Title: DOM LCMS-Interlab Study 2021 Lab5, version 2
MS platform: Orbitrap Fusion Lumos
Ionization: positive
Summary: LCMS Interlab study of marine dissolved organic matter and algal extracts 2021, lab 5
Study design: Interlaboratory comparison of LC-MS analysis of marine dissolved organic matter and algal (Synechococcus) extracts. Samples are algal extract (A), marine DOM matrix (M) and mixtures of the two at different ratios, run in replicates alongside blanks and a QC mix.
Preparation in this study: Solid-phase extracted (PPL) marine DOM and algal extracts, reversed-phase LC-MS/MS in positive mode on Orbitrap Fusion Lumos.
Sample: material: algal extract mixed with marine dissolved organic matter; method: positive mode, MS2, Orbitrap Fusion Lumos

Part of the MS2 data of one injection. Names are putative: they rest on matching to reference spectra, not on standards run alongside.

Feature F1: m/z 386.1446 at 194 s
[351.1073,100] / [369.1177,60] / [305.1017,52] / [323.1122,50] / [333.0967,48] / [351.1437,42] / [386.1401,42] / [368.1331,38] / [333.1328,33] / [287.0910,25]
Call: Main product ions: 369.1177 C17H21O9+, 351.1073 C17H19O8+, 323.1122 C16H19O7+, 305.1017 C16H17O6+. The ion is C17H24NO9+. Confidence 1.00.

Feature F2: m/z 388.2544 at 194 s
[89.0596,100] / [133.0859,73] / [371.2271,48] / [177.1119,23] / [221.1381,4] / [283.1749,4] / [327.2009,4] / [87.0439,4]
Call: Peaks explained: 371.2271 C16H35O9+, 133.0859 C6H13O3+, 89.0596 C4H9O2+. [M+NH4]+ of C16H34O9: Octaethylene glycol, OCCOCCOCCOCCOCCOCCOCCOCCO. Likely class: Organooxygen compounds. Confidence 0.92.
Candidates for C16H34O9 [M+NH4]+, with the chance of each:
Octaethylene glycol, OCCOCCOCCOCCOCCOCCOCCOCCO: 0.92
other: 0.08

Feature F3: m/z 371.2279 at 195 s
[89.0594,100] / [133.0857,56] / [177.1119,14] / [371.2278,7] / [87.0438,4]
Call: Fragment formulas: 177.1119 C8H17O4+, 133.0857 C6H13O3+, 89.0594 C4H9O2+. The ion is C16H35O9+. Confidence 0.99.

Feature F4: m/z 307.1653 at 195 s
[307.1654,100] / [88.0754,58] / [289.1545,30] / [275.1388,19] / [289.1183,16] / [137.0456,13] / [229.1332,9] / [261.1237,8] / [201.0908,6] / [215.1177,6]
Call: Assigned ions: 289.1545 C16H21N2O3+, 88.0754 C4H10NO+. The ion is C16H23N2O4+. Confidence 0.99.

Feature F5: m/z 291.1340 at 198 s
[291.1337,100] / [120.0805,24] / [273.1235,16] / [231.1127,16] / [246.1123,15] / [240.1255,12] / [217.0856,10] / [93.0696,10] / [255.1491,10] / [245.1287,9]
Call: The ion is C15H19N2O4+. Confidence 1.00.

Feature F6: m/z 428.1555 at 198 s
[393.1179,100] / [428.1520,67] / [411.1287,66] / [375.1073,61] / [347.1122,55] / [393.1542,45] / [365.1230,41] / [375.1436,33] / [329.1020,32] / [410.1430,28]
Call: Assigned ions: 411.1287 C19H23O10+, 393.1179 C19H21O9+, 375.1073 C19H19O8+, 365.1230 C18H21O8+, 347.1122 C18H19O7+, 329.1020 C18H17O6+. The ion is C19H26NO10+. Confidence 0.98.

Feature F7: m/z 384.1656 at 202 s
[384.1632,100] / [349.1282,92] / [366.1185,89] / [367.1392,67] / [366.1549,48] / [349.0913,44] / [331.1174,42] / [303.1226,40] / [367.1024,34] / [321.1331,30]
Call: Fragments: 366.1549 C18H24NO7+, 349.1282 C18H21O7+, 331.1174 C18H19O6+, 321.1331 C17H21O6+, 303.1226 C17H19O5+. The ion is C18H26NO8+. Confidence 0.98.

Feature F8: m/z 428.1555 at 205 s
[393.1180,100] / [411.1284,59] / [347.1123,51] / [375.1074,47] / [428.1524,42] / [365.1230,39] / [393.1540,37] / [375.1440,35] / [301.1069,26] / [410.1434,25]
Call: The ion is C19H26NO10+. Confidence 0.98.

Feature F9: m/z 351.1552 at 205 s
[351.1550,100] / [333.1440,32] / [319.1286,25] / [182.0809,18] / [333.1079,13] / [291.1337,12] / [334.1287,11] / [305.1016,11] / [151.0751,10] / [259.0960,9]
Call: Peaks explained: 334.1287 C17H20NO6+, 333.1440 C17H21N2O5+, 319.1286 C16H19N2O5+, 305.1016 C16H17O6+, 291.1337 C15H19N2O4+, 182.0809 C9H12NO3+. The ion is C17H23N2O6+. Confidence 1.00.

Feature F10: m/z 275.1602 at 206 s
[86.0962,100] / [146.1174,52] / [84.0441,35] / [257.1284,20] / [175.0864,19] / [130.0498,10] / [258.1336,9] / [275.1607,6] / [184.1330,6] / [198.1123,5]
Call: Fragments: 198.1123 C10H16NO3+, 184.1330 C10H18NO2+, 146.1174 C7H16NO2+, 130.0498 C5H8NO3+, 86.0962 C5H12N+, 84.0441 C4H6NO+. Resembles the [M+H]+ spectrum of gamma-Glutamylleucine (CC(C)CC(N=C(O)CCC(N)C(=O)O)C(=O)O, m/z 261.1445); the precursor differs by +CH2. Ion C12H23N2O5+, neutral C12H22N2O5. The formula is firmer than the structure.

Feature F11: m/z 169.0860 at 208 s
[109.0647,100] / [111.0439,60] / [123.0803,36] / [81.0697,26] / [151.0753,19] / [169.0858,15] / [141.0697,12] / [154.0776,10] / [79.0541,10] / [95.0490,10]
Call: Fragments: 123.0803 C8H11O+, 111.0439 C6H7O2+, 109.0647 C7H9O+. C9H13O3+; most likely C9H12O3 as [M+H]+. No structure assigned. Confidence 0.82.

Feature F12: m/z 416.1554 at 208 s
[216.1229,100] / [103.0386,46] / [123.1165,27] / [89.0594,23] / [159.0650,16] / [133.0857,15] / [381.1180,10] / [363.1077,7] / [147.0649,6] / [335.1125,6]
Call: Fragments: 216.1229 C10H18NO4+, 123.1165 C9H15+, 103.0386 C4H7O3+. The ion is C18H26NO10+. Confidence 0.99.

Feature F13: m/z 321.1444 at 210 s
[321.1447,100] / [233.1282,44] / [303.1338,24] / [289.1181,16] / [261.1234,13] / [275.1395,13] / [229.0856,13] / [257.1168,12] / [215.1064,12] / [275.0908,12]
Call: Fragments: 303.1338 C16H19N2O4+, 289.1181 C15H17N2O4+, 261.1234 C14H17N2O3+, 233.1282 C13H17N2O2+. The ion is C16H21N2O5+. Confidence 0.99.

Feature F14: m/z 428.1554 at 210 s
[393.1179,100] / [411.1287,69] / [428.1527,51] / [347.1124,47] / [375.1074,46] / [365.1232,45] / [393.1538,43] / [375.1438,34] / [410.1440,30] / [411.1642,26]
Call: Assigned ions: 411.1287 C19H23O10+, 393.1179 C19H21O9+. The ion is C19H26NO10+. Confidence 0.98.

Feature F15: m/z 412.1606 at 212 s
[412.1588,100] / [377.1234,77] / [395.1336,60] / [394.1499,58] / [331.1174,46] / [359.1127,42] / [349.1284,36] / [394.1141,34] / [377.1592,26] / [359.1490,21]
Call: Fragment formulas: 395.1336 C19H23O9+, 394.1499 C19H24NO8+, 377.1234 C19H21O8+, 331.1174 C18H19O6+. The ion is C19H26NO9+. Confidence 0.98.

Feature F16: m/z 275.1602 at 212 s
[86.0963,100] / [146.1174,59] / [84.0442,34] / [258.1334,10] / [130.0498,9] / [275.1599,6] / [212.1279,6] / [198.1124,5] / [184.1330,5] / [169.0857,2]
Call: Peaks explained: 258.1334 C12H20NO5+, 212.1279 C11H18NO3+, 146.1174 C7H16NO2+, 130.0498 C5H8NO3+, 86.0963 C5H12N+, 84.0442 C4H6NO+. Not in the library, but it fragments like gamma-Glutamylleucine (CC(C)CC(N=C(O)CCC(N)C(=O)O)C(=O)O) offset by +14.0157 = +CH2. Ion C12H23N2O5+, neutral C12H22N2O5. Suggests one more CH2 (methylated form or homolog).

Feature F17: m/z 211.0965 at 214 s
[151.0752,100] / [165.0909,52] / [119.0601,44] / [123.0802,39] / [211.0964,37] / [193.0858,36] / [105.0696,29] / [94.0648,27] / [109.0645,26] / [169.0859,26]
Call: Main product ions: 165.0909 C10H13O2+, 151.0752 C9H11O2+, 123.0802 C8H11O+. The ion is C11H15O4+. Confidence 1.00.

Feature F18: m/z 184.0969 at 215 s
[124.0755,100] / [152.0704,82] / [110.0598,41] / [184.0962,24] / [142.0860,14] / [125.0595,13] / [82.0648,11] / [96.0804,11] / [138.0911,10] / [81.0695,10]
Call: Fragments: 152.0704 C8H10NO2+, 124.0755 C7H10NO+. C9H14NO3+; most likely C9H13NO3 as [M+H]+. No structure assigned. Confidence 0.80.

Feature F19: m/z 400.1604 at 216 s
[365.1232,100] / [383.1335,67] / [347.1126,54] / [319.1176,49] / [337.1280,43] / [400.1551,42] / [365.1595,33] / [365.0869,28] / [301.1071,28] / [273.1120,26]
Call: Fragments: 383.1335 C18H23O9+, 365.1232 C18H21O8+, 347.1126 C18H19O7+, 337.1280 C17H21O7+, 319.1176 C17H19O6+, 301.1071 C17H17O5+. The ion is C18H26NO9+. Confidence 1.00.

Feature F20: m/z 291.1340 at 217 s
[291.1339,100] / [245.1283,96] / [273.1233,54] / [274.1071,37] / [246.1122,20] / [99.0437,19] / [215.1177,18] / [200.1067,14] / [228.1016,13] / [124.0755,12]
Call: Fragment formulas: 274.1071 C15H16NO4+, 273.1233 C15H17N2O3+, 245.1283 C14H17N2O2+. The ion is C15H19N2O4+. Confidence 0.99.

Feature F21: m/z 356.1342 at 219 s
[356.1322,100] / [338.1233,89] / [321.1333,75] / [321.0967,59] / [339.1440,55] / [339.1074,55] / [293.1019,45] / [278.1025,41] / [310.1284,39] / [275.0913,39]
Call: Fragments: 338.1233 C16H20NO7+, 321.0967 C16H17O7+. The ion is C16H22NO8+. Confidence 0.94.

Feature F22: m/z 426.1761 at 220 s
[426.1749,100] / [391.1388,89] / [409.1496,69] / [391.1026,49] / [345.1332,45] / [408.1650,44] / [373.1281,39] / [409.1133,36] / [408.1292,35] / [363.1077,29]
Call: The ion is C20H28NO9+. Confidence 1.00.

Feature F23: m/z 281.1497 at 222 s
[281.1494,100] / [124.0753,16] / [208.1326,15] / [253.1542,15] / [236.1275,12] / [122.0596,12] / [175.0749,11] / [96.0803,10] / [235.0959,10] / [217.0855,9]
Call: Fragment formulas: 208.1326 C12H18NO2+, 124.0753 C7H10NO+. The ion is C14H21N2O4+. Confidence 0.91.

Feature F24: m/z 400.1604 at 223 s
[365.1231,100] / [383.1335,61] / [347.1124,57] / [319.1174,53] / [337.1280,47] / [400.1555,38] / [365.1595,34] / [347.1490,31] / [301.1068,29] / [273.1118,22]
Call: Main product ions: 383.1335 C18H23O9+, 365.1231 C18H21O8+. The ion is C18H26NO9+. Confidence 1.00.

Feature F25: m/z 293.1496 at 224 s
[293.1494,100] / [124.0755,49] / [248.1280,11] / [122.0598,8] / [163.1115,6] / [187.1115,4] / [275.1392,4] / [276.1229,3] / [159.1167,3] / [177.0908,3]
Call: Fragment formulas: 275.1392 C15H19N2O3+, 248.1280 C14H18NO3+, 187.1115 C13H15O+, 163.1115 C11H15O+, 124.0755 C7H10NO+, 122.0598 C7H8NO+. C15H21N2O4+; most likely C15H20N2O4 as [M+H]+. No structure assigned. Confidence 0.84.

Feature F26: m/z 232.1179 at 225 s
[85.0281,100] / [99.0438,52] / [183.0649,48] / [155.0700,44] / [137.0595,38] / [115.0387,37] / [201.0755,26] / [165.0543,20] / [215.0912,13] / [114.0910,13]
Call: Peaks explained: 183.0649 C9H11O4+, 155.0700 C8H11O3+, 137.0595 C8H9O2+, 115.0387 C5H7O3+, 99.0438 C5H7O2+, 85.0281 C4H5O2+. The ion is C10H18NO5+. Confidence 1.00.

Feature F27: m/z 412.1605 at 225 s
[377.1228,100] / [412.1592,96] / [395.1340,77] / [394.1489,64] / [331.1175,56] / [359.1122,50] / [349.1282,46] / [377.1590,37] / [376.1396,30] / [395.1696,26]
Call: Peaks explained: 395.1340 C19H23O9+, 377.1228 C19H21O8+. The ion is C19H26NO9+. Confidence 0.98.

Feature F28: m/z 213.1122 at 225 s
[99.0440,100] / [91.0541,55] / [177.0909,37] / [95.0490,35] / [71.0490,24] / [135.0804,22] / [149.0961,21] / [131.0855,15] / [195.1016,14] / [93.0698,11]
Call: Fragments: 177.0909 C11H13O2+, 99.0440 C5H7O2+, 91.0541 C7H7+. C11H17O4+; most likely C11H16O4 as [M+H]+. No structure assigned. Confidence 0.84.
Candidates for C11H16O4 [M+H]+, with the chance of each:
1-(2-methyl-5-oxooxolan-2-yl)hexane-2,5-dione, CC(=O)CCC(=O)CC1(C)CCC(=O)O1: 0.28
4-[(2-methyl-5-oxooxolan-2-yl)methyl]pent-4-enoic acid, C=C(CCC(=O)O)CC1(C)CCC(=O)O1: 0.04
other: 0.68

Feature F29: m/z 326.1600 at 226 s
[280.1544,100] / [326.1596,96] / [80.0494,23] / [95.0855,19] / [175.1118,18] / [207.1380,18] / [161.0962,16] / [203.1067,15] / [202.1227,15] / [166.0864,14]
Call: Fragment formulas: 280.1544 C15H22NO4+, 175.1118 C12H15O+, 95.0855 C7H11+, 80.0494 C5H6N+. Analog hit: 3-Pyrrolidineacetic acid, 2-carboxy-4-[(1Z,3E,5R)-5-carboxy-1-methyl-1,3-hexadien-1-yl]-, (2S,3S,4S)- | CC(=CC=CC(C)C(=O)O)C1CNC(C(=O)O)C1CC(=O)O | [M+H]+ | delta +14.0157 | +CH2. Formula C16H23NO6, [M+H]+. Probably one more CH2 (methylated form or homolog); the site is not known. Treat the relationship as a lead only.

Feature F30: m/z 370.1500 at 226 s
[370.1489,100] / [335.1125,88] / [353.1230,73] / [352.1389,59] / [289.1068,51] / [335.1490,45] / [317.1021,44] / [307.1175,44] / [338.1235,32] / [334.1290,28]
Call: Fragments: 353.1230 C17H21O8+, 352.1389 C17H22NO7+, 335.1125 C17H19O7+, 317.1021 C17H17O6+, 307.1175 C16H19O6+, 289.1068 C16H17O5+. The ion is C17H24NO8+. Confidence 0.99.

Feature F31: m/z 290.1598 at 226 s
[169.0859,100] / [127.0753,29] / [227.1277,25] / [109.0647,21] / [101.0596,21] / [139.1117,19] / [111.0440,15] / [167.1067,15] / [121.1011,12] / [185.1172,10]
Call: Main product ions: 227.1277 C12H19O4+, 169.0859 C9H13O3+, 139.1117 C9H15O+, 127.0753 C7H11O2+, 109.0647 C7H9O+, 101.0596 C5H9O2+. The ion is C13H24NO6+. Confidence 0.99.

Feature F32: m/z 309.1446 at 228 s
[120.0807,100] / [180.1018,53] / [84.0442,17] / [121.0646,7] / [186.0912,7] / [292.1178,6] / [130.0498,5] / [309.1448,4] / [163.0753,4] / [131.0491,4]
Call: Fragments: 180.1018 C10H14NO2+, 120.0807 C8H10N+. C15H21N2O5+; most likely C15H20N2O5 as [M+H]+. No structure assigned. Likely class: Carboxylic acids and derivatives. Confidence 1.00.
Candidates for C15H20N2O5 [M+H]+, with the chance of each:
COC(=O)C(Cc1ccccc1)NC(=O)CCC(N)C(=O)O (in silico): 0.23
other: 0.77

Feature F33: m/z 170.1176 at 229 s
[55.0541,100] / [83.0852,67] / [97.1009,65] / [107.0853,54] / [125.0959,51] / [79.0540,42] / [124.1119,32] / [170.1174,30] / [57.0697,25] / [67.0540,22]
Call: Fragments: 97.1009 C7H13+, 83.0852 C6H11+, 55.0541 C4H7+. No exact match. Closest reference: Azelaic acid, O=C(O)CCCCCCCC(=O)O ([M+H-H2O]+ 171.1016), shifted by -0.9840 (+HN -O). Ion formula C9H16NO2+. Probably O replaced by NH (such as acid to amide); the site is not known. Treat the relationship as a lead only.

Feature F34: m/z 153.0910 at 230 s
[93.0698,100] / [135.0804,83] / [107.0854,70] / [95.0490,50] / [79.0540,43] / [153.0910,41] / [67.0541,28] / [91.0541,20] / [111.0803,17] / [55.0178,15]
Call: The ion is C9H13O2+. Possibly formed in the source. Confidence 1.00.

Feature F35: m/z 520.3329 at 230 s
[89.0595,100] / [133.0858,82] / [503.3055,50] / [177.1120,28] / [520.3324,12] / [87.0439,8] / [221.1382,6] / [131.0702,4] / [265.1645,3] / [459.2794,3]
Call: Fragment formulas: 133.0858 C6H13O3+, 89.0595 C4H9O2+. [M+NH4]+ of undecaethylene glycol (C22H46O12); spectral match. OCCOCCOCCOCCOCCOCCOCCOCCOCCOCCOCCO. Belongs to Organooxygen compounds.

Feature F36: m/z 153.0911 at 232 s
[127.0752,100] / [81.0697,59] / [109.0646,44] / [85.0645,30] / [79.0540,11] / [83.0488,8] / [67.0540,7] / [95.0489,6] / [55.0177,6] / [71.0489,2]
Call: Fragment formulas: 127.0752 C7H11O2+, 109.0646 C7H9O+, 85.0645 C5H9O+, 83.0488 C5H7O+, 81.0697 C6H9+, 79.0540 C6H7+. The ion is C9H13O2+. Possibly formed in the source. Confidence 1.00.

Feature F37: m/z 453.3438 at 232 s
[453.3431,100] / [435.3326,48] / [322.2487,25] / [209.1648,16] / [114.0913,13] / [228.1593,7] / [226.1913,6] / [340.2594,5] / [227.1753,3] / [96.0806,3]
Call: The ion is C24H45N4O4+. Confidence 0.98.

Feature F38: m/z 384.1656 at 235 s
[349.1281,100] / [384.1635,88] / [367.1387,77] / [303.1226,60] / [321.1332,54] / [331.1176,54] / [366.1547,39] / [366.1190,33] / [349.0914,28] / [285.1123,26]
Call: Main product ions: 367.1387 C18H23O8+, 366.1547 C18H24NO7+, 349.1281 C18H21O7+, 331.1176 C18H19O6+, 321.1332 C17H21O6+, 303.1226 C17H19O5+. The ion is C18H26NO8+. Confidence 1.00.
